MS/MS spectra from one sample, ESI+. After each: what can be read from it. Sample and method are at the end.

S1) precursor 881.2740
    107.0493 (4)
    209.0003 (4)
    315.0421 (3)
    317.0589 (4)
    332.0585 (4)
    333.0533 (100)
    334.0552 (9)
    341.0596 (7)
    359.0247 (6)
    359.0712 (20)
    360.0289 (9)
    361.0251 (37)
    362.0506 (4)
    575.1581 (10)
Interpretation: Not annotated. Elutes at 1.1 min.

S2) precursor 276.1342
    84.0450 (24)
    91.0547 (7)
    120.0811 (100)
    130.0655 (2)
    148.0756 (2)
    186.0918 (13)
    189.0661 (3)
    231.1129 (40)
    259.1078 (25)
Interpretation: The ion is C14H18N3O3+. Likely class: Carboxylic acids and derivatives. Elutes at 1.1 min.
Chance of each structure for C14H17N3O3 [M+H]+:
  0.30 Cyclo(S-Phe-S-Gln), NC(=O)CCC1NC(=O)C(Cc2ccccc2)NC1=O
  0.70 other
Fragment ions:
  m/z 84.0450 C4H6NO+
  m/z 91.0547 C7H7+
  m/z 120.0811 C8H10N+
  m/z 186.0918 C12H12NO+ (loss of C2H6N2O2)
  m/z 231.1129 C13H15N2O2+ (loss of CH3NO)
  m/z 259.1078 C14H15N2O3+ (loss of NH3)

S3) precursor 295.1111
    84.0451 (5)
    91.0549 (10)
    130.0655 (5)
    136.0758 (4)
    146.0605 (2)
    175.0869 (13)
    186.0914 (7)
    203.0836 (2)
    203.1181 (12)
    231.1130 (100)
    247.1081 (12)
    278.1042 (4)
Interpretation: Likely formula C14H18N2O3S ([M+H]+, ion C14H19N2O3S+). Likely class: Carboxylic acids and derivatives. Elutes at 1.1 min.
Fragment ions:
  m/z 84.0451 C4H6NO+
  m/z 91.0549 C7H7+
  m/z 130.0655 C9H8N+
  m/z 175.0869 C10H11N2O+
  m/z 186.0914 C12H12NO+
  m/z 203.1181 C12H15N2O+ (loss of C2H4O2S)
  m/z 231.1130 C13H15N2O2+ (loss of CH4OS)
  m/z 247.1081 C13H15N2O3+ (loss of CH4S)

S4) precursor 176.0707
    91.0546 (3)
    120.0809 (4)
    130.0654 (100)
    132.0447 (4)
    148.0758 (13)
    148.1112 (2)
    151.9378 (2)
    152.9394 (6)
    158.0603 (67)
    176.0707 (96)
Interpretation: Likely formula C10H9NO2 ([M+H]+, ion C10H10NO2+). Elutes at 1.2 min.
Fragment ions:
  m/z 130.0654 C9H8N+ (loss of CH2O2)
  m/z 132.0447 C8H6NO+ (loss of C2H4O)
  m/z 148.0758 C9H10NO+ (loss of CO)
  m/z 158.0603 C10H8NO+ (loss of H2O)
  m/z 176.0707 C10H10NO2+ precursor

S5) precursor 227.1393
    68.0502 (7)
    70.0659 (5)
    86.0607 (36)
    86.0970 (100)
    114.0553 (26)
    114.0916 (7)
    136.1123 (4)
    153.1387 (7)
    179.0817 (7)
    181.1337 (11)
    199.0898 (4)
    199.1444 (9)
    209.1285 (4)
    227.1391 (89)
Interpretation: Likely formula C11H18N2O3 ([M+H]+, ion C11H19N2O3+). Likely class: Carboxylic acids and derivatives. Elutes at 1.2 min.
Chance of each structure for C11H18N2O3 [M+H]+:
  0.27 CC(C)CC1NC(=O)C2C(O)CCN2C1=O
  0.12 cyclo(L-Leu-L-4-Hyp), CC(C)CC1NC(=O)C2CC(O)CN2C1=O
  0.09 cyclo(2-Hydroxy-Pro-Leu), CC(C)CC1NC(=O)C2(O)CCCN2C1=O
  0.06 CCC(C)C1NC(=O)C2C(O)CCN2C1=O
  0.06 CC(C)CC1N=C(O)C2CCC(O)N2C1=O
  0.40 other
Fragment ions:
  m/z 68.0502 C4H6N+
  m/z 70.0659 C4H8N+
  m/z 86.0607 C4H8NO+
  m/z 86.0970 C5H12N+
  m/z 114.0553 C5H8NO2+
  m/z 114.0916 C6H12NO+
  m/z 136.1123 C9H14N+ (loss of C2H5NO3)
  m/z 153.1387 C9H17N2+ (loss of C2H2O3)
  m/z 179.0817 C9H11N2O2+ (loss of C2H8O)
  m/z 181.1337 C10H17N2O+ (loss of CH2O2)
  m/z 199.1444 C10H19N2O2+ (loss of CO)
  m/z 209.1285 C11H17N2O2+ (loss of H2O)
  m/z 227.1391 C11H19N2O3+ precursor

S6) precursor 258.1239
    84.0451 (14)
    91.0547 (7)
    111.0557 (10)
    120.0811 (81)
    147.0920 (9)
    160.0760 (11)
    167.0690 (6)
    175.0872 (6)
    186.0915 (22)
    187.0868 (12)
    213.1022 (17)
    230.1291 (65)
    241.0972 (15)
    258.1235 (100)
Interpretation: The ion is C14H16N3O2+. Likely class: Carboxylic acids and derivatives. Elutes at 1.2 min.
Fragment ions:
  m/z 84.0451 C4H6NO+
  m/z 91.0547 C7H7+
  m/z 111.0557 C5H7N2O+
  m/z 120.0811 C8H10N+
  m/z 147.0920 C9H11N2+
  m/z 160.0760 C10H10NO+ (loss of C4H6N2O)
  m/z 175.0872 C10H11N2O+ (loss of C4H5NO)
  m/z 186.0915 C12H12NO+ (loss of C2H4N2O)
  m/z 187.0868 C11H11N2O+ (loss of C3H5NO)
  m/z 213.1022 C13H13N2O+ (loss of CH3NO)
  m/z 230.1291 C13H16N3O+ (loss of CO)
  m/z 241.0972 C14H13N2O2+ (loss of NH3)
  m/z 258.1235 C14H16N3O2+ precursor

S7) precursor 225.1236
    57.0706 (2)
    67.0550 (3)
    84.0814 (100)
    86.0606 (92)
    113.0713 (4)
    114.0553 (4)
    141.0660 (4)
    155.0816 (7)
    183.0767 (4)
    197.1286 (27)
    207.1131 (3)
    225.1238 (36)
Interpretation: Likely formula C11H16N2O3 ([M+H]+, ion C11H17N2O3+). Likely class: Carboxylic acids and derivatives. Elutes at 1.2 min.
Fragment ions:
  m/z 84.0814 C5H10N+
  m/z 86.0606 C4H8NO+
  m/z 113.0713 C5H9N2O+
  m/z 155.0816 C7H11N2O2+ (loss of C4H6O)
  m/z 183.0767 C8H11N2O3+ (loss of C3H6)
  m/z 197.1286 C10H17N2O2+ (loss of CO)
  m/z 225.1238 C11H17N2O3+ precursor

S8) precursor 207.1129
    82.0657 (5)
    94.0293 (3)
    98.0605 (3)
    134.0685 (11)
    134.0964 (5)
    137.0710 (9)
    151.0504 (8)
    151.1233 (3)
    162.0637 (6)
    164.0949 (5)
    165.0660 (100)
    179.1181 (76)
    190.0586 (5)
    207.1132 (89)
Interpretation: The ion is C11H15N2O2+. Elutes at 1.3 min.
Fragment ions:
  m/z 82.0657 C5H8N+
  m/z 134.0964 C9H12N+ (loss of C2H3NO2)
  m/z 137.0710 C7H9N2O+ (loss of C4H6O)
  m/z 151.0504 C7H7N2O2+ (loss of C4H8)
  m/z 165.0660 C8H9N2O2+ (loss of C3H6)
  m/z 179.1181 C10H15N2O+ (loss of CO)
  m/z 207.1132 C11H15N2O2+ precursor

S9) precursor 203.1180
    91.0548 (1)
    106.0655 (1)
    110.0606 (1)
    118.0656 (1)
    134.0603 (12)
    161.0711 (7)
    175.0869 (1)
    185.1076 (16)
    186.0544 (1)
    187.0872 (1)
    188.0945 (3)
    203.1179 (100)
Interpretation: The ion is C12H15N2O+. Elutes at 1.3 min.
Fragment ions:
  m/z 106.0655 C7H8N+ (loss of C5H7NO)
  m/z 110.0606 C6H8NO+ (loss of C6H7N)
  m/z 118.0656 C8H8N+ (loss of C4H7NO)
  m/z 134.0603 C8H8NO+ (loss of C4H7N)
  m/z 161.0711 C9H9N2O+ (loss of C3H6)
  m/z 185.1076 C12H13N2+ (loss of H2O)
  m/z 188.0945 C11H12N2O+•
  m/z 203.1179 C12H15N2O+ precursor

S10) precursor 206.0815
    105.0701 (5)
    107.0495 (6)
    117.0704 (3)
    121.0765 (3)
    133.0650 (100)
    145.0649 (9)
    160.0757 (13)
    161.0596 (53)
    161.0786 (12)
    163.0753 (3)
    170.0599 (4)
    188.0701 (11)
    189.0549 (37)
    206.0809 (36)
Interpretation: The ion is C11H12NO3+. Elutes at 1.3 min.
Fragment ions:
  m/z 105.0701 C8H9+
  m/z 107.0495 C7H7O+ (loss of C4H5NO2)
  m/z 133.0650 C9H9O+ (loss of C2H3NO2)
  m/z 145.0649 C10H9O+ (loss of CH3NO2)
  m/z 160.0757 C10H10NO+ (loss of CH2O2)
  m/z 161.0596 C10H9O2+ (loss of CH3NO)
  m/z 170.0599 C11H8NO+ (loss of 2 H2O)
  m/z 188.0701 C11H10NO2+ (loss of H2O)
  m/z 189.0549 C11H9O3+ (loss of NH3)
  m/z 206.0809 C11H12NO3+ precursor

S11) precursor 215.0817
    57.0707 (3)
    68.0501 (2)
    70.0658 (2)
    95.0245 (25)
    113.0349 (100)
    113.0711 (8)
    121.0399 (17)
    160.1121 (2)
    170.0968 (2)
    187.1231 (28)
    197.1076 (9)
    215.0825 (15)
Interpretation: Likely formula C12H10N2O2 ([M+H]+, ion C12H11N2O2+). Elutes at 1.3 min.
Chance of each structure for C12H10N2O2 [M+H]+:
  0.16 O=C(C=Cc1ccc(O)cc1)c1cnc[nH]1 (in silico)
  0.84 other
Fragment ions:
  m/z 95.0245 C4H3N2O+
  m/z 113.0349 C4H5N2O2+
  m/z 121.0399 C6H5N2O+ (loss of C6H6O)
  m/z 215.0825 C12H11N2O2+ precursor

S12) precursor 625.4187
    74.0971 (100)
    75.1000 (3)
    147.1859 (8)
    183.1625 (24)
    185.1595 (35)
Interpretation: Unknown. Elutes at 1.3 min.

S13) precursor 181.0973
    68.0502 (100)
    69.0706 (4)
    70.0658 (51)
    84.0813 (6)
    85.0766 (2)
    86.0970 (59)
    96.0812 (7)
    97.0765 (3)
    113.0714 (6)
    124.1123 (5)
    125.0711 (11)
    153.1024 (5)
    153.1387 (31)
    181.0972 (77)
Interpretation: The ion is C9H13N2O2+. Elutes at 1.3 min.
Fragment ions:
  m/z 68.0502 C4H6N+
  m/z 70.0658 C4H8N+
  m/z 84.0813 C5H10N+ (loss of C4H3NO2)
  m/z 96.0812 C6H10N+ (loss of C3H3NO2)
  m/z 113.0714 C5H9N2O+ (loss of C4H4O)
  m/z 125.0711 C6H9N2O+ (loss of C3H4O)
  m/z 153.1024 C8H13N2O+ (loss of CO)
  m/z 181.0972 C9H13N2O2+ precursor

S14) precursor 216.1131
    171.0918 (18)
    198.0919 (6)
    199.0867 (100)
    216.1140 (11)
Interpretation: Likely formula C12H13N3O ([M+H]+, ion C12H14N3O+). Elutes at 1.4 min.
Fragment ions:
  m/z 171.0918 C11H11N2+ (loss of CH3NO)
  m/z 199.0867 C12H11N2O+ (loss of NH3)
  m/z 216.1140 C12H14N3O+ precursor

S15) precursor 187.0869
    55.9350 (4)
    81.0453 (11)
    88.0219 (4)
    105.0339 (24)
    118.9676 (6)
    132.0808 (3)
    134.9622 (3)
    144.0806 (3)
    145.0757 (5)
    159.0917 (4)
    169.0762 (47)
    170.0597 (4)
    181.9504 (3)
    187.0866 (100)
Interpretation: Likely formula C11H10N2O ([M+H]+, ion C11H11N2O+). Elutes at 1.4 min.
Chance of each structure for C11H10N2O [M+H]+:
  0.25 2-(1H-imidazol-5-yl)-1-phenylethanone, O=C(Cc1cnc[nH]1)c1ccccc1
  0.75 other
Fragment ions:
  m/z 81.0453 C4H5N2+
  m/z 105.0339 C7H5O+ (loss of C4H6N2)
  m/z 132.0808 C9H10N+ (loss of C2HNO)
  m/z 144.0806 C10H10N+ (loss of HNCO)
  m/z 145.0757 C9H9N2+ (loss of C2H2O)
  m/z 159.0917 C10H11N2+ (loss of CO)
  m/z 169.0762 C11H9N2+ (loss of H2O)
  m/z 170.0597 C11H8NO+ (loss of NH3)
  m/z 187.0866 C11H11N2O+ precursor

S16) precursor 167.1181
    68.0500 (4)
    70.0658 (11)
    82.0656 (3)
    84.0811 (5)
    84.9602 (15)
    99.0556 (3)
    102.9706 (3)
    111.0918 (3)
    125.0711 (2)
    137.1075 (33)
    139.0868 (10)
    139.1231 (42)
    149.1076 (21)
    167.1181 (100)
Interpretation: The ion is C9H15N2O+. Elutes at 1.4 min.
Fragment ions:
  m/z 68.0500 C4H6N+ (loss of C5H9NO)
  m/z 70.0658 C4H8N+ (loss of C5H7NO)
  m/z 82.0656 C5H8N+ (loss of C4H7NO)
  m/z 84.0811 C5H10N+ (loss of C4H5NO)
  m/z 99.0556 C4H7N2O+ (loss of C5H8)
  m/z 111.0918 C6H11N2+ (loss of C3H4O)
  m/z 125.0711 C6H9N2O+ (loss of C3H6)
  m/z 137.1075 C8H13N2+ (loss of CH2O)
  m/z 139.0868 C7H11N2O+ (loss of C2H4)
  m/z 139.1231 C8H15N2+ (loss of CO)
  m/z 149.1076 C9H13N2+ (loss of H2O)
  m/z 167.1181 C9H15N2O+ precursor

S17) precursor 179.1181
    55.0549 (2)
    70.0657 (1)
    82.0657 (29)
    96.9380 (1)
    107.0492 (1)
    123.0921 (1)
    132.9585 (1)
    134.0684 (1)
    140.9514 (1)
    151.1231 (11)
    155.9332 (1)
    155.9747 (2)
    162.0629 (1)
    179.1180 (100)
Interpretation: The ion is C10H15N2O+. Elutes at 1.4 min.
Fragment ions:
  m/z 55.0549 C4H7+
  m/z 82.0657 C5H8N+ (loss of C5H7NO)
  m/z 151.1231 C9H15N2+ (loss of CO)
  m/z 179.1180 C10H15N2O+ precursor

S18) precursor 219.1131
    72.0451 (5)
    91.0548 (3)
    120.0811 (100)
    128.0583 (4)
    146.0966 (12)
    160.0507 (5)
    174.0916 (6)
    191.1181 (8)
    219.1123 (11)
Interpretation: The ion is C12H15N2O2+. Likely class: Carboxylic acids and derivatives. Elutes at 1.4 min.
Chance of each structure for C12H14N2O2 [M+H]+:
  0.46 Cyclo(L-Phe-Ala), CC1NC(=O)C(Cc2ccccc2)NC1=O
  0.54 other
Fragment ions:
  m/z 72.0451 C3H6NO+
  m/z 120.0811 C8H10N+ (loss of C4H5NO2)
  m/z 146.0966 C10H12N+ (loss of C2H3NO2)
  m/z 174.0916 C11H12NO+ (loss of CH3NO)
  m/z 191.1181 C11H15N2O+ (loss of CO)
  m/z 219.1123 C12H15N2O2+ precursor

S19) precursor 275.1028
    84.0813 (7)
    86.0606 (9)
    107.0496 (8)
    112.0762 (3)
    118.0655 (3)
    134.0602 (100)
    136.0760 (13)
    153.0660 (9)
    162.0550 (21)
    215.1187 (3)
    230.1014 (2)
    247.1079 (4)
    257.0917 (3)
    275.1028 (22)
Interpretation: Likely formula C14H14N2O4 ([M+H]+, ion C14H15N2O4+). Likely class: Carboxylic acids and derivatives. Elutes at 1.4 min.
Chance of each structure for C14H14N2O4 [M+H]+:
  0.06 O=C1NC(=Cc2ccc(O)cc2)C(=O)N2CC(O)CC12 (in silico)
  0.04 O=C1NC(=Cc2ccc(O)cc2)C(=O)N2CCC(O)C12 (in silico)
  0.90 other
Fragment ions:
  m/z 84.0813 C5H10N+
  m/z 86.0606 C4H8NO+
  m/z 107.0496 C7H7O+
  m/z 134.0602 C8H8NO+
  m/z 136.0760 C8H10NO+
  m/z 153.0660 C7H9N2O2+
  m/z 162.0550 C9H8NO2+
  m/z 247.1079 C13H15N2O3+ (loss of CO)
  m/z 275.1028 C14H15N2O4+ precursor

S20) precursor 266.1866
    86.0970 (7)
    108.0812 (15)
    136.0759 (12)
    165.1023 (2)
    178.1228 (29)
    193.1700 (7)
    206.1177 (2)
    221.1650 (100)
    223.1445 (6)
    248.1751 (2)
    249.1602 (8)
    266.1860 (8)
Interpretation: Best ion formula, uncertain: C14H24N3O2+. Elutes at 1.4 min.
Fragment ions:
  m/z 86.0970 C5H12N+
  m/z 108.0812 C7H10N+
  m/z 136.0759 C8H10NO+
  m/z 178.1228 C11H16NO+ (loss of C3H8N2O)
  m/z 193.1700 C12H21N2+ (loss of C2H3NO2)
  m/z 221.1650 C13H21N2O+ (loss of CH3NO)
  m/z 223.1445 C12H19N2O2+ (loss of C2H5N)
  m/z 249.1602 C14H21N2O2+ (loss of NH3)
  m/z 266.1860 C14H24N3O2+ precursor

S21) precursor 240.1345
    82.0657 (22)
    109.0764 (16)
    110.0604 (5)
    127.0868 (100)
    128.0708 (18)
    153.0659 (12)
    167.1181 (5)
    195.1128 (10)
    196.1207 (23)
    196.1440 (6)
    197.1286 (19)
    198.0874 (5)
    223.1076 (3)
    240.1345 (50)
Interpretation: Best ion formula, uncertain: C11H18N3O3+. Elutes at 1.4 min.
Fragment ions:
  m/z 82.0657 C5H8N+
  m/z 109.0764 C6H9N2+
  m/z 110.0604 C6H8NO+
  m/z 127.0868 C6H11N2O+
  m/z 128.0708 C6H10NO2+
  m/z 153.0659 C7H9N2O2+ (loss of C4H9NO)
  m/z 167.1181 C9H15N2O+ (loss of C2H3NO2)
  m/z 195.1128 C10H15N2O2+ (loss of CH3NO)
  m/z 196.1207 C10H16N2O2+•
  m/z 196.1440 C10H18N3O+ (loss of CO2)
  m/z 197.1286 C10H17N2O2+ (loss of HNCO)
  m/z 198.0874 C8H12N3O3+ (loss of C3H6)
  m/z 240.1345 C11H18N3O3+ precursor

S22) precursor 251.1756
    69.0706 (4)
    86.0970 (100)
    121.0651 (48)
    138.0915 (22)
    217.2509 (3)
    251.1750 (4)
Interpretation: Likely formula C14H22N2O2 ([M+H]+, ion C14H23N2O2+). Likely class: Carboxylic acids and derivatives. Elutes at 1.4 min.
Fragment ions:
  m/z 69.0706 C5H9+
  m/z 86.0970 C5H12N+
  m/z 121.0651 C8H9O+
  m/z 138.0915 C8H12NO+
  m/z 251.1750 C14H23N2O2+ precursor

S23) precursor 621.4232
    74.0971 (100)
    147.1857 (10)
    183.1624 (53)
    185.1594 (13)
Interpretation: Not annotated. Elutes at 1.4 min.

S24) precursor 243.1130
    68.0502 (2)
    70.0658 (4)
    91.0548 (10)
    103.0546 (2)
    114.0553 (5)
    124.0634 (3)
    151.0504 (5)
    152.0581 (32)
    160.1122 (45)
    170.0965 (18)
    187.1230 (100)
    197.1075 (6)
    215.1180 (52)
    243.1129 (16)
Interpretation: The ion is C14H15N2O2+. Elutes at 1.4 min.
Fragment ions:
  m/z 70.0658 C4H8N+
  m/z 91.0548 C7H7+
  m/z 114.0553 C5H8NO2+
  m/z 151.0504 C7H7N2O2+ (loss of C7H8)
  m/z 152.0581 C7H8N2O2+•
  m/z 160.1122 C11H14N+ (loss of C3HNO2)
  m/z 170.0965 C12H12N+ (loss of C2H3NO2)
  m/z 187.1230 C12H15N2+ (loss of C2O2)
  m/z 197.1075 C13H13N2+ (loss of CH2O2)
  m/z 215.1180 C13H15N2O+ (loss of CO)
  m/z 243.1129 C14H15N2O2+ precursor

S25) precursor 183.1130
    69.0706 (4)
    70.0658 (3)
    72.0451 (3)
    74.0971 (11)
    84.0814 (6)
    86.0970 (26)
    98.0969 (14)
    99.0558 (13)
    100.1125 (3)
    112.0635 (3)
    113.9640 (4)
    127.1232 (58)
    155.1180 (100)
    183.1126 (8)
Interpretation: The ion is C9H15N2O2+. Likely class: Carboxylic acids and derivatives. Elutes at 1.4 min.
Chance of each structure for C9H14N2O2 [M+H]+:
  0.22 Cyclo(dehydroala-Leu), C=C1NC(=O)C(CC(C)C)NC1=O
  0.04 Cyclo-(dehydroAla-Ile), C=C1NC(=O)C(C(C)CC)NC1=O
  0.74 other
Fragment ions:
  m/z 69.0706 C5H9+
  m/z 74.0971 C4H12N+
  m/z 84.0814 C5H10N+ (loss of C4H5NO2)
  m/z 86.0970 C5H12N+ (loss of C4H3NO2)
  m/z 98.0969 C6H12N+ (loss of C3H3NO2)
  m/z 99.0558 C4H7N2O+ (loss of C5H8O)
  m/z 127.1232 C7H15N2+ (loss of C2O2)
  m/z 155.1180 C8H15N2O+ (loss of CO)
  m/z 183.1126 C9H15N2O2+ precursor

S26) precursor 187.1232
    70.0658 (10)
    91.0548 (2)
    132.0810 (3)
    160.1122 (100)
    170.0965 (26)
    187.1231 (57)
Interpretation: The ion is C12H15N2+. Elutes at 1.5 min.
Fragment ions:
  m/z 70.0658 C4H8N+
  m/z 160.1122 C11H14N+ (loss of HCN)
  m/z 170.0965 C12H12N+ (loss of NH3)
  m/z 187.1231 C12H15N2+ precursor

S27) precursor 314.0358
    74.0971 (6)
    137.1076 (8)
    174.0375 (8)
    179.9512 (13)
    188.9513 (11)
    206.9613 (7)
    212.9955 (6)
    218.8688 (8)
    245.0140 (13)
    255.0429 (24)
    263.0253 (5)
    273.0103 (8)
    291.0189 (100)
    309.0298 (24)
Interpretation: Unassigned. Elutes at 1.5 min.

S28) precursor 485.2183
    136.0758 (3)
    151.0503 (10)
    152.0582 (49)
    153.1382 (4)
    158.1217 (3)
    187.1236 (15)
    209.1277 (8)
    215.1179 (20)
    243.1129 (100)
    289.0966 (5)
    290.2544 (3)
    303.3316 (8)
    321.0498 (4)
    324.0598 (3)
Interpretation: The ion is C28H29N4O4+. Elutes at 1.5 min.
Fragment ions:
  m/z 151.0503 C7H7N2O2+
  m/z 152.0582 C7H8N2O2+•
  m/z 187.1236 C12H15N2+
  m/z 215.1179 C13H15N2O+
  m/z 243.1129 C14H15N2O2+

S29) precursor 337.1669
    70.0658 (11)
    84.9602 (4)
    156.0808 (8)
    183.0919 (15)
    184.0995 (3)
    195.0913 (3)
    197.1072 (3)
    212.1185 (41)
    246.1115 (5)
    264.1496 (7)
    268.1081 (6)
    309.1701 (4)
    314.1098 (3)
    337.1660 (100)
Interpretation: Likely formula C19H20N4O2 ([M+H]+, ion C19H21N4O2+). Likely class: Carboxylic acids and derivatives. Elutes at 1.6 min.
Chance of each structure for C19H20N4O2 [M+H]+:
  0.11 O=C1C2Cc3[nH]cnc3C(Cc3ccccc3)N2C(=O)C2CCCN12 (in silico)
  0.04 O=C1NC(Cc2ncn3c2CCc2ccccc2-3)C(=O)N2CCCC12 (in silico)
  0.85 other
Fragment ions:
  m/z 70.0658 C4H8N+
  m/z 156.0808 C11H10N+
  m/z 183.0919 C12H11N2+
  m/z 195.0913 C13H11N2+
  m/z 197.1072 C13H13N2+
  m/z 212.1185 C13H14N3+
  m/z 246.1115 C12H14N4O2+•
  m/z 264.1496 C17H18N3+ (loss of C2H3NO2)
  m/z 268.1081 C15H14N3O2+ (loss of C4H7N)
  m/z 337.1660 C19H21N4O2+ precursor

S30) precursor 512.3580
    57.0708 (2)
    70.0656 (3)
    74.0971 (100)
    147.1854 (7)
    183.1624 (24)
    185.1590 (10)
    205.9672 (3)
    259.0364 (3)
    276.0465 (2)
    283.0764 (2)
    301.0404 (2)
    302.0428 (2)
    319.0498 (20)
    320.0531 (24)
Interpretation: No annotation. Elutes at 1.6 min.

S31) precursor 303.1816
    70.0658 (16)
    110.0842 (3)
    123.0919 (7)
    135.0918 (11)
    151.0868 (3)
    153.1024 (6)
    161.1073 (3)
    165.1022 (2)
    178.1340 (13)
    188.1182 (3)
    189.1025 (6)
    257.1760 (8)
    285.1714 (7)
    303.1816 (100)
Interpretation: The ion is C16H23N4O2+. Elutes at 1.6 min.
Fragment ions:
  m/z 70.0658 C4H8N+
  m/z 123.0919 C7H11N2+
  m/z 135.0918 C8H11N2+
  m/z 151.0868 C8H11N2O+
  m/z 153.1024 C8H13N2O+
  m/z 161.1073 C10H13N2+
  m/z 165.1022 C9H13N2O+
  m/z 178.1340 C10H16N3+
  m/z 188.1182 C11H14N3+
  m/z 189.1025 C11H13N2O+
  m/z 257.1760 C15H21N4+ (loss of CH2O2)
  m/z 285.1714 C16H21N4O+ (loss of H2O)
  m/z 303.1816 C16H23N4O2+ precursor

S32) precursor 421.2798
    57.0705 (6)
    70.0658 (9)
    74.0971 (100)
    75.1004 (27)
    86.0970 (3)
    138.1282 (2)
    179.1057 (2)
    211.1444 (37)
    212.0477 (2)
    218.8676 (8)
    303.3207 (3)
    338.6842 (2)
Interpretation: The ion is C22H37N4O4+. Likely class: Carboxylic acids and derivatives. Elutes at 1.6 min.
Chance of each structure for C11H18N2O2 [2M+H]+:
  0.30 Cyclo(proline-leucine), CC(C)CC1NC(=O)C2CCCN2C1=O
  0.70 other
Fragment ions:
  m/z 57.0705 C4H9+
  m/z 70.0658 C4H8N+
  m/z 74.0971 C4H12N+
  m/z 211.1444 C11H19N2O2+

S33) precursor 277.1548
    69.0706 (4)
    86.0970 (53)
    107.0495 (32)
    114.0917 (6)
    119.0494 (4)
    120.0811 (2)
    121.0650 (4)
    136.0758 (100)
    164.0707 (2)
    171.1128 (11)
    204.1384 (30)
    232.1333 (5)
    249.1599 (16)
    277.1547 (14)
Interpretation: C15H20N2O3, seen as [M+H]+. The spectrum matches Cyclo(Tyr-Leu), CC(C)CC1NC(=O)C(Cc2ccc(O)cc2)NC1=O (MSI level 2). Isomers are not excluded. (Organic acids and derivatives / Carboxylic acids and derivatives). Elutes at 1.7 min.
Fragment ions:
  m/z 69.0706 C5H9+
  m/z 86.0970 C5H12N+
  m/z 107.0495 C7H7O+
  m/z 114.0917 C6H12NO+
  m/z 119.0494 C8H7O+
  m/z 121.0650 C8H9O+
  m/z 136.0758 C8H10NO+
  m/z 164.0707 C9H10NO2+
  m/z 171.1128 C8H15N2O2+
  m/z 204.1384 C13H18NO+ (loss of C2H3NO2)
  m/z 232.1333 C14H18NO2+ (loss of CH3NO)
  m/z 249.1599 C14H21N2O2+ (loss of CO)
  m/z 277.1547 C15H21N2O3+ precursor

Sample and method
Species: Bacillus subtilis
Treatment: sulfamethoxazole
Study: ChemProp2-Xenobiotic Metabolism
Keywords: xenobiotic, sulfamethoxazole, sulfadimethoxine, asulam
MassIVE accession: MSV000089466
